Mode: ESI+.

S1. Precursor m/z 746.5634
133.0853 999 "C6H13O3+", 746.5646 636 "C37H80NO13+ precursor", 177.1124 505 "C8H17O4+", 89.0603 499 "C4H9O2+", 729.5306 164 "C37H77O13+", 221.1397 147 "C10H21O5+"
117.0917 145 "C6H13O2+", 730.5394 117, 127.1471 99 "C9H19+", 184.0724 86
C37H80NO13+; most likely C37H76O13 as [M+NH4]+. No structure assigned. (p = 0.94). Retention time: 437 s.
Chance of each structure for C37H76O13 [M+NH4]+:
  CCCCCCCCCCCCCOCCOCCOCCOCCOCCOCCOCCOCCOCCOCCOCCOCCO: 0.34
  CC(C)CCCCCCCCCCOCCOCCOCCOCCOCCOCCOCCOCCOCCOCCOCCOCCO: 0.06
  none of these: 0.60

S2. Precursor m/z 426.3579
426.3594 999 "C25H48NO4+ precursor", 85.0285 911 "C4H5O2+", 144.1031 178 "C7H14NO2+", 367.2837 136 "C22H39O4+", 86.0314 86, 277.0962 85
355.2221 74, 215.0188 73, 251.0785 72, 135.1148 68 "C10H15+"
[M+H]+ of CAR 18:1, C25H47NO4 (rule-based lipid annotation). Retention time: 442 s.

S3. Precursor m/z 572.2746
167.0711 999 "C9H11O3+", 365.1376 596, 337.1058 453, 261.1106 278 "C15H17O4+", 193.0877 263, 387.1830 167 "C15H31O11+"
405.1955 150 "C15H33O12+", 355.1578 149 "C14H27O10+", 163.0769 138 "C10H11O2+", 168.0742 132
Ion formula C27H42NO12+; adduct and structure open. (p = 0.99). Retention time: 209 s.

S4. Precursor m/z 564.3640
133.0865 999 "C6H13O3+", 89.0602 624 "C4H9O2+", 337.1061 519, 177.1132 475 "C8H17O4+", 547.3350 284 "C24H51O13+", 365.1380 136
251.1269 127 "C14H19O4+", 249.1089 103 "C14H17O4+", 87.0454 89 "C4H7O2+", 134.0904 88
C24H50O13, seen as [M+NH4]+; assigned to dodecaethylene glycol, OCCOCCOCCOCCOCCOCCOCCOCCOCCOCCOCCOCCO. Class: Organooxygen compounds. (p = 0.90). Retention time: 198 s.
Chance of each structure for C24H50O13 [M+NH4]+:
  dodecaethylene glycol, OCCOCCOCCOCCOCCOCCOCCOCCOCCOCCOCCOCCO: 0.90
  none of these: 0.10

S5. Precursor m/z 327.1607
137.0602 999 "C8H9O2+", 163.0757 272 "C10H11O2+", 301.1343 260, 325.2041 195, 203.0626 164, 133.0645 153 "C9H9O+"
185.0517 152, 229.0772 151, 247.0891 147, 149.0604 121 "C9H9O2+"
Ion formula C20H23O4+; adduct and structure open. (p = 1.00). Retention time: 204 s.
Chance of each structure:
  Secoisolariciresinol, COc1cc(CC(CO)C(CO)Cc2ccc(O)c(OC)c2)ccc1O as [M+H-2H2O]+: 0.26
  CC=Cc1cc(OC)c2c(c1)C(C)C(c1ccc(O)c(OC)c1)O2 as [M+H]+: 0.04
  none of these: 0.70

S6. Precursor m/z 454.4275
270.3149 999 "C18H40N+", 184.1325 784 "C10H18NO2+", 138.1278 552 "C9H16N+", 436.4168 382 "C28H54NO2+", 408.4192 378 "C27H54NO+", 264.2669 375 "C18H34N+"
166.1221 304 "C10H16NO+", 271.3180 289, 268.2982 275 "C18H38N+", 185.1356 127
[M+H]+ of Cer 28:1;O2, C28H55NO3 (rule-based lipid annotation). Only the total of carbons and double bonds is known. Retention time: 552 s.

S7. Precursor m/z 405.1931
167.0710 999 "C9H11O3+", 168.0749 144, 161.0609 138 "C10H9O2+", 193.0865 123 "C11H13O3+", 163.0761 108 "C10H11O2+", 131.0503 69 "C9H7O+"
149.0590 69 "C9H9O2+", 181.0878 65 "C10H13O3+", 219.1003 51 "C13H15O3+", 107.0499 49 "C7H7O+"
Ion formula C22H29O7+; adduct and structure open. (p = 1.00). Retention time: 208 s.

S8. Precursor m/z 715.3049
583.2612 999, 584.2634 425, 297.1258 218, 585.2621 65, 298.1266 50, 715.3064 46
C38H43N4O10+; most likely C38H42N4O10 as [M+H]+. No structure assigned. (p = 0.96). Retention time: 298 s.

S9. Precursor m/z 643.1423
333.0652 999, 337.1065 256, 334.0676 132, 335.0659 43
Ion formula C24H28N8NaO8S2+; adduct and structure open. (p = 0.98). Retention time: 232 s.

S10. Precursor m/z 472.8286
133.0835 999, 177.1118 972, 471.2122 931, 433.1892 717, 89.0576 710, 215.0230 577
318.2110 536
No confident match or formula. Retention time: 436 s.

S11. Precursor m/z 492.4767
264.2667 999 "C18H34N+", 236.2346 390 "C16H30N+", 265.2713 259, 336.8033 245, 282.2802 178 "C18H36NO+", 252.2682 161 "C17H34N+"
426.7963 154, 318.7898 148, 381.7988 144, 326.8195 91
ceramide; Cer 32:1;O2; C32H63NO3; [M+H-H2O]+. Retention time: 617 s.

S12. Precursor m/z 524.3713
184.0726 999 "C5H15NO4P+", 341.3039 427 "C21H41O3+", 524.3714 359 "C26H55NO7P+ precursor", 104.1070 216 "C5H14NO+", 124.9993 98 "C2H6O4P+", 521.3058 89
185.0775 83, 506.3594 67 "C26H53NO6P+", 89.0609 65, 522.3145 62
LPC 18:0, C26H54NO7P, [M+H]+; lysophosphatidylcholine by its class-specific fragments. Retention time: 430 s.

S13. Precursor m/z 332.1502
149.0598 999 "C9H9O2+", 105.0338 232 "C7H5O+ benzoyl", 150.0635 101
C18H18O5, seen as [M+NH4]+; assigned to Diethylene glycol dibenzoate, O=C(OCCOCCOC(=O)c1ccccc1)c1ccccc1. (p = 0.97). Retention time: 105 s.
Chance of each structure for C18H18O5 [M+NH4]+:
  Diethylene glycol dibenzoate, O=C(OCCOCCOC(=O)c1ccccc1)c1ccccc1: 0.97
  none of these: 0.03

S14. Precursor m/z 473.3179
361.1938 999 "C21H30O3P+", 305.1299 550 "C17H22O3P+", 362.1957 283, 417.2548 189 "C25H38O3P+", 249.0662 183 "C13H14O3P+", 418.2595 87
306.1299 82, 363.1993 69, 337.1020 55, 473.3157 50 "C29H46O3P+ precursor"
C29H46O3P+; most likely C29H45O3P as [M+H]+. No structure assigned. (p = 0.94). Retention time: 559 s.
Chance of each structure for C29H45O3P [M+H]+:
  CC(C)(C)c1ccc(OP(C)(=O)Oc2ccc(C(C)(C)C)cc2C(C)(C)C)c(C(C)(C)C)c1: 0.25
  bis(2,4-ditert-butylphenyl) methyl phosphite, COP(Oc1ccc(C(C)(C)C)cc1C(C)(C)C)Oc1ccc(C(C)(C)C)cc1C(C)(C)C: 0.14
  Cc1cc(C(C)(C)C)c(OP(O)Oc2ccc(C(C)(C)C)cc2C(C)(C)C)c(C(C)(C)C)c1: 0.11
  none of these: 0.50

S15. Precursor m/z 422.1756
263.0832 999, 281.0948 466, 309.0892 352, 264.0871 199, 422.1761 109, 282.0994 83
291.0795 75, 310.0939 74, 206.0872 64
C23H24N3O5+; most likely C23H23N3O5 as [M+H]+. No structure assigned. Class: Harmala alkaloids. (p = 0.90). Retention time: 323 s.
Chance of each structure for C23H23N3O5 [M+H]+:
  CC(C)CC(NC(=O)c1cc2c([nH]c3ccccc32)c(-c2ccc(CO)o2)n1)C(=O)O (in silico): 0.11
  CCC(C)C(NC(=O)c1cc2c([nH]c3ccccc32)c(-c2ccc(CO)o2)n1)C(=O)O (in silico): 0.08
  none of these: 0.81

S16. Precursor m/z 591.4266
411.3618 999 "C29H47O+", 412.3653 347, 589.4272 250, 413.3698 49, 429.3701 44 "C29H49O2+"
C35H59O7+; most likely C35H58O7 as [M+H]+. No structure assigned. (p = 0.95). Retention time: 478 s.
Chance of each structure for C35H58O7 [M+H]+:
  CCC(CCC(C)C1CCC2C3C(=O)C=C4CC(OC5OC(CO)C(O)C(O)C5O)CCC4(C)C3CCC12C)C(C)C: 0.47
  none of these: 0.53

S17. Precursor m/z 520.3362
133.0876 999 "C6H13O3+", 89.0606 697 "C4H9O2+", 177.1123 408 "C8H17O4+", 337.1032 358, 105.0328 170 "C7H5O+", 149.0609 151 "C9H9O2+"
503.3095 129 "C22H47O12+", 156.0821 111 "C11H10N+", 219.1018 107 "C13H15O3+", 181.0497 90 "C9H9O4+"
C22H46O12, seen as [M+NH4]+; assigned to undecaethylene glycol, OCCOCCOCCOCCOCCOCCOCCOCCOCCOCCOCCO. Class: Organooxygen compounds. (p = 0.92). Retention time: 193 s.
Chance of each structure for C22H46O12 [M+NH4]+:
  undecaethylene glycol, OCCOCCOCCOCCOCCOCCOCCOCCOCCOCCOCCO: 0.92
  none of these: 0.08

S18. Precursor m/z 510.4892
264.2680 999 "C18H34N+", 236.2368 395 "C16H30N+", 265.2719 204, 282.2791 153 "C18H36NO+", 252.2674 136 "C17H34N+", 254.2475 70 "C16H32NO+"
224.2367 48 "C15H30N+", 237.2391 47
ceramide; Cer 32:1;O2; C32H63NO3; [M+H]+. Retention time: 615 s.

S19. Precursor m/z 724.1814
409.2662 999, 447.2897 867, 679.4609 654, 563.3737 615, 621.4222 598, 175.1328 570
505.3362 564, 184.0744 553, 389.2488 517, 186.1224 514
Not annotated. Retention time: 573 s.

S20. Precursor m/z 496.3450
184.0751 999, 104.1082 231 "C5H14NO+", 496.3460 184, 125.0014 56 "C2H6O4P+", 185.0785 52, 86.0984 47
313.2775 45
Ion formula C24H51NO7P+; adduct and structure open. (p = 0.99). Retention time: 390 s.

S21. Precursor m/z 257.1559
105.0339 999 "C7H5O+", 163.0764 433 "C10H11O2+", 215.0250 210, 131.0030 145, 149.0134 125, 85.0282 107 "C4H5O2+"
197.0129 102, 179.0023 100, 162.1158 83, 106.0383 75
Ion formula C17H21O2+; adduct and structure open. (p = 0.98). Retention time: 279 s.

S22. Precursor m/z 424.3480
424.3467 999 "C25H46NO4+ precursor", 85.0298 902 "C4H5O2+", 337.2076 190, 144.1034 158 "C7H14NO2+", 180.9913 95, 419.1852 66
131.0038 65, 401.1804 52, 109.1036 50, 152.9977 41
Ion formula C25H46NO4+; adduct and structure open. (p = 0.99). Retention time: 411 s.

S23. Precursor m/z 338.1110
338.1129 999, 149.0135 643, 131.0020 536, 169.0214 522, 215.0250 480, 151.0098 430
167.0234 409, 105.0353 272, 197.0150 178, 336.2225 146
No annotation. Retention time: 313 s.

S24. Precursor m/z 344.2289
105.0336 999 "C7H5O+", 163.0760 811 "C10H11O2+", 89.0604 122 "C4H9O2+", 133.0875 107 "C6H13O3+", 164.0783 100, 106.0368 79
177.1122 59 "C8H17O4+"
C14H30O8, seen as [M+NH4]+; assigned to heptaethylene glycol, OCCOCCOCCOCCOCCOCCOCCO. (p = 0.95). Retention time: 157 s.
Chance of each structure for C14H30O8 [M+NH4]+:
  heptaethylene glycol, OCCOCCOCCOCCOCCOCCOCCO: 0.95
  none of these: 0.05

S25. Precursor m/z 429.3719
165.0904 999 "C10H13O2+", 177.0902 235 "C11H13O2+", 429.3716 194 "C29H49O2+ precursor", 191.1054 188 "C12H15O2+", 149.0962 180 "C10H13O+", 205.1215 179 "C13H17O2+"
163.1111 162 "C11H15O+", 166.0924 135, 219.1366 112 "C14H19O2+", 175.1107 90 "C12H15O+"
Ion formula C29H49O2+; adduct and structure open. Class: Prenol lipids. (p = 0.99). Retention time: 603 s.
Chance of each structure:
  Cc1c(C)c2c(c(C)c1O)C=CC(C)(CCCC(C)CCCC(C)CCCC(C)C)O2 as [M+H]+: 0.12
  Tocopherylquinone, CC1=C(C)C(=O)C(CCC(C)(O)CCCC(C)CCCC(C)CCCC(C)C)=C(C)C1=O as [M+H-H2O]+: 0.09
  Cc1c(C)c2c(c(C)c1O)CCC(C)(CCCC(C)CCCC(C)CCCC(C)(C)O)O2 as [M+H-H2O]+: 0.04
  13-hydroxy-alpha-tocopherol, Cc1c(C)c2c(c(C)c1O)CCC(C)(CCCC(C)CCCC(C)CCCC(C)CO)O2 as [M+H-H2O]+: 0.03
  none of these: 0.72

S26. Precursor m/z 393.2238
216.1225 999 "C10H18NO4+", 309.1808 890 "C16H25N2O4+", 230.1383 671 "C11H20NO4+", 150.0915 515 "C9H12NO+", 198.1124 443 "C10H16NO3+", 357.2043 305 "C17H29N2O6+"
182.1173 218 "C10H16NO2+", 339.1895 205 "C17H27N2O5+", 212.1276 190 "C11H18NO3+", 233.0797 162
C17H33N2O8+; most likely C17H32N2O8 as [M+H]+. No structure assigned. Class: Carboxylic acids and derivatives. (p = 0.96). Retention time: 79 s.

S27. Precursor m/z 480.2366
230.1400 999 "C11H20NO4+", 396.1927 434 "C22H26N3O4+", 444.2145 324 "C23H30N3O6+", 212.1273 239 "C11H18NO3+", 164.1070 222 "C10H14NO+", 188.0715 199 "C11H10NO2+"
196.1348 183 "C11H18NO2+", 205.0979 143 "C11H13N2O2+", 407.0601 141, 397.1984 124
C23H34N3O8+; most likely C23H33N3O8 as [M+H]+. No structure assigned. (p = 0.93). Retention time: 177 s.
Chance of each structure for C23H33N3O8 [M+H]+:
  CC(C)CC(NCC(=O)C(O)C(O)C(O)CO)C(=O)NC(Cc1c[nH]c2ccccc12)C(=O)O (in silico): 0.15
  CCC(C)C(NCC(=O)C(O)C(O)C(O)CO)C(=O)NC(Cc1c[nH]c2ccccc12)C(=O)O (in silico): 0.04
  none of these: 0.81

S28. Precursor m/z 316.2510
149.0609 999 "C9H9O2+", 85.0297 620 "C4H5O2+", 105.0347 399 "C7H5O+", 316.2510 145 "C17H34NO4+ precursor", 150.0643 112, 257.1768 72 "C14H25O4+"
144.1030 67 "C7H14NO2+"
Ion formula C17H34NO4+; adduct and structure open. (p = 1.00). Retention time: 299 s.

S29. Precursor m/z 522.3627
184.0754 999 "C12H10NO+", 522.3646 214, 104.1089 199, 339.2936 73, 185.0794 64, 504.3520 52
86.0979 45 "C5H12N+", 125.0007 45 "C2H6O4P+"
Ion formula C26H53NO7P+; adduct and structure open. (p = 1.00). Retention time: 400 s.

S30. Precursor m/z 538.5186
264.2677 999 "C18H34N+", 265.2710 222, 282.2785 185 "C18H36NO+", 252.2681 137 "C17H34N+", 236.2359 92 "C16H30N+", 426.7969 45
Fragments are those of a ceramide. Mass fits Cer 18:1;O2/16:0, C34H67NO3, as [M+H]+. Retention time: 651 s.

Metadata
Organism: Homo sapiens
Acquired on: maXis
Preparation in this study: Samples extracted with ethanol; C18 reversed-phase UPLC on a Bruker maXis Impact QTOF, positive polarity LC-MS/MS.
Clinical group: healthy late preterm infant
Method: C18 RP-UPLC maXis Impact positive mode
Material: feces
